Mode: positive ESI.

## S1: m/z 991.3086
71.050 : 2 / 83.050 : 1 / 85.029 : 5 = C4H5O2+ / 105.034 : 100 = C7H5O+ / 111.044 : 3 / 129.055 : 4 = C6H9O3+ / 233.080 : 2 / 251.091 : 23 = C13H15O5+ / 287.055 : 81 = C15H11O6+ / 433.113 : 21 = C21H21O10+
-> The ion is C46H55O24+. Retention 4.5 min.

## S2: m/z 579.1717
75.045 : 4 / 85.029 : 1 / 167.070 : 2 / 271.060 : 100 = C15H11O5+ / 287.055 : 21 = C15H11O6+ / 287.086 : 1 / 336.786 : 1 / 433.113 : 38 = C21H21O10+
-> [M+H]+ of C27H30O14: Kaempferitrin, CC1OC(Oc2cc(O)c3c(=O)c(OC4OC(C)C(O)C(O)C4O)c(-c4ccc(O)cc4)oc3c2)C(O)C(O)C1O, or an isomer much like it. Retention 4.5 min.
Candidates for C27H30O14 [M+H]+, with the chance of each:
- 6% Kaempferitrin, CC1OC(Oc2cc(O)c3c(=O)c(OC4OC(C)C(O)C(O)C4O)c(-c4ccc(O)cc4)oc3c2)C(O)C(O)C1O
- 4% Isorhoifolin, CC1OC(OCC2OC(Oc3cc(O)c4c(=O)cc(-c5ccc(O)cc5)oc4c3)C(O)C(O)C2O)C(O)C(O)C1O
- 4% Rhoifolin, CC1OC(OC2C(Oc3cc(O)c4c(=O)cc(-c5ccc(O)cc5)oc4c3)OC(CO)C(O)C2O)C(O)C(O)C1O
- 86% not listed

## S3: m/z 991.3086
71.050 : 2 / 83.050 : 2 / 85.029 : 5 = C4H5O2+ / 105.034 : 100 = C7H5O+ / 111.044 : 3 / 129.055 : 4 / 233.081 : 2 / 251.091 : 24 = C13H15O5+ / 287.055 : 83 = C15H11O6+ / 433.113 : 23 = C21H21O10+
-> The ion is C46H55O24+. Class: Flavonoids. Retention 4.5 min.

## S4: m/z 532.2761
109.029 : 34 = C6H5O2+ / 109.102 : 18 = C8H13+ / 127.039 : 53 = C6H7O3+ / 133.101 : 19 = C10H13+ / 145.050 : 70 = C6H9O4+ / 173.133 : 24 = C13H17+ / 191.143 : 37 = C13H19O+ / 209.153 : 100 = C13H21O2+ / 253.071 : 13 = C12H13O6+ / 271.081 : 44 = C12H15O7+
-> C25H42NO11+; most likely C25H38O11 as [M+NH4]+. No structure assigned. Retention 4.6 min.

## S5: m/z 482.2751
70.066 : 18 = C4H8N+ / 130.086 : 7 = C6H12NO2+ / 133.101 : 7 = C10H13+ / 137.096 : 5 = C9H13O+ / 173.132 : 100 = C13H17+ / 191.143 : 11 = C13H19O+ / 274.128 : 9 = C12H20NO6+ / 292.139 : 25 = C12H22NO7+ / 464.265 : 8 = C25H38NO7+ loss of H2O / 482.276 : 85 = C25H40NO8+ precursor
-> The ion is C25H40NO8+. Retention 4.4 min.

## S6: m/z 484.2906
70.066 : 17 = C4H8N+ / 119.086 : 6 = C9H11+ / 130.086 : 6 = C6H12NO2+ / 175.148 : 15 = C13H19+ / 193.159 : 5 = C13H21O+ / 211.169 : 5 = C13H23O2+ / 274.128 : 12 = C12H20NO6+ / 292.139 : 7 = C12H22NO7+ / 466.281 : 5 = C25H40NO7+ loss of H2O / 484.291 : 100 = C25H42NO8+ precursor
-> The ion is C25H42NO8+. Retention 4.6 min.

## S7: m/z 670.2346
121.029 : 4 = C7H5O2+ / 171.044 : 43 = C11H7O2+ / 189.055 : 2 / 211.075 : 2 / 213.091 : 7 = C14H13O2+ / 265.086 : 23 = C17H13O3+ / 275.070 : 2 / 293.081 : 100 = C18H13O4+ / 311.091 : 19 = C18H15O5+ / 329.102 : 6 = C18H17O6+
-> C30H40NO16+; most likely C30H36O16 as [M+NH4]+. No structure assigned. Retention 4.5 min.

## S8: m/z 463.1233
287.055 : 96 = C15H11O6+ / 301.071 : 9 = C16H13O6+ / 313.070 : 28 = C17H13O6+ / 343.081 : 65 = C18H15O7+ / 367.081 : 29 = C20H15O7+ loss of C2H8O4 / 397.091 : 25 = C21H17O8+ loss of CH6O3 / 409.092 : 18 = C22H17O8+ loss of 3 H2O / 427.102 : 50 = C22H19O9+ loss of 2 H2O / 445.113 : 64 = C22H21O10+ loss of H2O / 463.125 : 100 = C22H23O11+ precursor
-> The ion is C22H23O11+. Retention 4.6 min.

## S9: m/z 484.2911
70.066 : 24 = C4H8N+ / 105.070 : 8 = C8H9+ / 119.086 : 64 = C9H11+ / 130.086 : 11 = C6H12NO2+ / 133.101 : 21 = C10H13+ / 175.148 : 100 = C13H19+ / 274.128 : 21 = C12H20NO6+ / 292.139 : 82 = C12H22NO7+ / 466.280 : 81 = C25H40NO7+ loss of H2O / 484.291 : 32 = C25H42NO8+ precursor
-> The ion is C25H42NO8+. Retention 4.6 min.

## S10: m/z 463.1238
287.055 : 100 = C15H11O6+ / 301.070 : 10 = C16H13O6+ / 313.070 : 47 = C17H13O6+ / 343.081 : 52 = C18H15O7+ / 367.081 : 32 = C20H15O7+ loss of C2H8O4 / 397.091 : 18 = C21H17O8+ loss of CH6O3 / 409.092 : 18 = C22H17O8+ loss of 3 H2O / 427.102 : 25 = C22H19O9+ loss of 2 H2O / 445.113 : 20 = C22H21O10+ loss of H2O / 463.127 : 16 = C22H23O11+ precursor
-> The ion is C22H23O11+. Class: Flavonoids. Retention 4.6 min.

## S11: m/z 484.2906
70.066 : 20 = C4H8N+ / 119.086 : 20 = C9H11+ / 130.086 : 11 = C6H12NO2+ / 133.101 : 24 = C10H13+ / 175.148 : 100 = C13H19+ / 193.159 : 13 = C13H21O+ / 274.128 : 14 = C12H20NO6+ / 292.139 : 74 = C12H22NO7+ / 466.281 : 9 = C25H40NO7+ loss of H2O / 484.296 : 27 = C25H42NO8+ precursor
-> The ion is C25H42NO8+. Retention 4.3 min.

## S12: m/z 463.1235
287.054 : 14 = C15H11O6+ / 301.070 : 37 = C16H13O6+ / 313.070 : 77 = C17H13O6+ / 343.081 : 100 = C18H15O7+ / 367.081 : 58 = C20H15O7+ loss of C2H8O4 / 397.091 : 35 = C21H17O8+ loss of CH6O3 / 409.091 : 34 = C22H17O8+ loss of 3 H2O / 427.102 : 56 = C22H19O9+ loss of 2 H2O / 445.113 : 52 = C22H21O10+ loss of H2O / 463.123 : 47 = C22H23O11+ precursor
-> The ion is C22H23O11+. Class: Flavonoids. Retention 4.5 min.

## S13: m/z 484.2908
70.066 : 21 = C4H8N+ / 105.070 : 8 = C8H9+ / 119.086 : 66 = C9H11+ / 130.086 : 10 = C6H12NO2+ / 133.101 : 17 = C10H13+ / 175.148 : 100 = C13H19+ / 274.128 : 18 = C12H20NO6+ / 292.139 : 85 = C12H22NO7+ / 466.280 : 79 = C25H40NO7+ loss of H2O / 484.291 : 45 = C25H42NO8+ precursor
-> The ion is C25H42NO8+. Retention 4.6 min.

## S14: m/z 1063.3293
85.029 : 6 = C4H5O2+ / 129.054 : 6 = C6H9O3+ / 137.060 : 10 = C8H9O2+ / 177.055 : 100 = C10H9O3+ / 231.066 : 7 = C13H11O4+ / 247.061 : 5 = C13H11O5+ / 287.055 : 40 = C15H11O6+ / 305.102 : 54 = C16H17O6+ / 323.111 : 19 = C16H19O7+ / 433.112 : 9 = C21H21O10+
-> The ion is C49H59O26+. Class: Flavonoids. Retention 4.5 min.

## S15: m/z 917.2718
145.028 : 3 / 177.055 : 100 = C10H9O3+ / 195.065 : 1 / 287.055 : 33 = C15H11O6+ / 305.102 : 4 / 323.112 : 13 = C16H19O7+ / 433.114 : 5 = C21H21O10+
-> The ion is C43H49O22+. Class: Flavonoids. Retention 4.5 min.

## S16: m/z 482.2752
70.066 : 15 = C4H8N+ / 130.086 : 6 = C6H12NO2+ / 133.101 : 10 = C10H13+ / 135.080 : 4 = C9H11O+ / 137.096 : 10 = C9H13O+ / 173.132 : 23 = C13H17+ / 191.143 : 9 = C13H19O+ / 274.128 : 9 = C12H20NO6+ / 292.139 : 18 = C12H22NO7+ / 482.275 : 100 = C25H40NO8+ precursor
-> Best ion formula, uncertain: C25H40NO8+. Retention 4.4 min.

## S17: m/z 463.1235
287.055 : 100 = C15H11O6+ / 301.070 : 30 = C16H13O6+ / 313.070 : 54 = C17H13O6+ / 343.081 : 51 = C18H15O7+ / 353.102 : 8 = C20H17O6+ / 367.081 : 39 = C20H15O7+ loss of C2H8O4 / 397.091 : 20 = C21H17O8+ loss of CH6O3 / 409.091 : 20 = C22H17O8+ loss of 3 H2O / 427.102 : 25 = C22H19O9+ loss of 2 H2O / 445.112 : 18 = C22H21O10+ loss of H2O
-> The ion is C22H23O11+. Class: Flavonoids. Retention 4.6 min.

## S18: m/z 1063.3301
85.029 : 3 / 111.044 : 2 / 137.060 : 2 / 145.028 : 6 = C9H5O2+ / 177.054 : 100 = C10H9O3+ / 231.065 : 2 / 287.055 : 36 = C15H11O6+ / 305.102 : 12 = C16H17O6+ / 323.112 : 21 = C16H19O7+ / 433.112 : 8 = C21H21O10+
-> The ion is C49H59O26+. Class: Flavonoids. Retention 4.5 min.

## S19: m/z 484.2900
70.066 : 10 = C4H8N+ / 109.102 : 9 = C8H13+ / 119.086 : 15 = C9H11+ / 133.101 : 18 = C10H13+ / 135.117 : 7 = C10H15+ / 137.096 : 8 = C9H13O+ / 175.148 : 100 = C13H19+ / 193.159 : 18 = C13H21O+ / 292.139 : 64 = C12H22NO7+ / 484.294 : 10 = C25H42NO8+ precursor
-> The ion is C25H42NO8+. Retention 4.3 min.

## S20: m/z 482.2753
70.066 : 10 = C4H8N+ / 130.086 : 5 = C6H12NO2+ / 131.086 : 6 = C10H11+ / 138.055 : 4 = C7H8NO2+ / 173.132 : 100 = C13H17+ / 191.143 : 11 = C13H19O+ / 274.128 : 4 = C12H20NO6+ / 292.139 : 14 = C12H22NO7+ / 464.264 : 9 = C25H38NO7+ loss of H2O / 482.279 : 17 = C25H40NO8+ precursor
-> The ion is C25H40NO8+. Retention 4.3 min.

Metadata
Sample origin: Acmispon argophyllus
MS platform: Orbitrap Fusion
Study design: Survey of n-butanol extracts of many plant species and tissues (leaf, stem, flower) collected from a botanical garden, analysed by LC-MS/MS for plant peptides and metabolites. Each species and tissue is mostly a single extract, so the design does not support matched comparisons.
Setting: botanical garden, adult live plants
Title: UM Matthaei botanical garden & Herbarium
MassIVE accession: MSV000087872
